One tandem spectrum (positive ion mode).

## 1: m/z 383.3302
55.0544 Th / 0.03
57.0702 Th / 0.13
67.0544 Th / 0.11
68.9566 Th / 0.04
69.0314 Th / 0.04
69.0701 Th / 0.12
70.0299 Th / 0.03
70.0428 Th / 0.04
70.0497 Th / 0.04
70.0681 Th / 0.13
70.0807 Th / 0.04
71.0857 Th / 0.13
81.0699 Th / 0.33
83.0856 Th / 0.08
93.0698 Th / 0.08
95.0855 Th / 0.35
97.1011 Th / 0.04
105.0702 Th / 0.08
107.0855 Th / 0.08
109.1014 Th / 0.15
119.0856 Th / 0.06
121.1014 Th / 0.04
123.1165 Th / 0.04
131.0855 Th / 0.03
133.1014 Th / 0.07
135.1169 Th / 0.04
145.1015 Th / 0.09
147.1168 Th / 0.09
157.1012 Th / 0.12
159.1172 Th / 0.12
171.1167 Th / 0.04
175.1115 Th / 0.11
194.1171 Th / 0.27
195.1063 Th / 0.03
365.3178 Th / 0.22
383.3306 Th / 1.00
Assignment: The ion is C27H43O+.
Structure candidates for C27H46O3 [M+H-2H2O]+, most likely first: 7% cholestan-6-oxo-3,5-diol (LMST01010126), CC(C)CCCC(C)C1CCC2C3CC(=O)C4(O)CC(O)CCC4(C)C3CCC12C; 5% 4beta,7alpha-dihydroxycholesterol, CC(C)CCCC(C)C1CCC2C3C(O)C=C4C(O)C(O)CCC4(C)C3CCC12C; 3% CC(C)CCCC(C)C1CCC2C3C(CCC12C)C1(C)CCC(O)CC1=CC3(O)O; 85% other
Peaks: 383.3306 = C27H43O+ (precursor); 175.1115 = C12H15O+; 171.1167 = C13H15+; 159.1172 = C12H15+; 157.1012 = C12H13+; 147.1168 = C11H15+; 145.1015 = C11H13+; 135.1169 = C10H15+; 133.1014 = C10H13+; 131.0855 = C10H11+; 123.1165 = C9H15+; 121.1014 = C9H13+; 119.0856 = C9H11+; 109.1014 = C8H13+; 107.0855 = C8H11+; 105.0702 = C8H9+; 97.1011 = C7H13+; 95.0855 = C7H11+; 93.0698 = C7H9+; 83.0856 = C6H11+; 81.0699 = C6H9+; 71.0857 = C5H11+; 69.0701 = C5H9+; 67.0544 = C5H7+; 57.0702 = C4H9+; 55.0544 = C4H7+
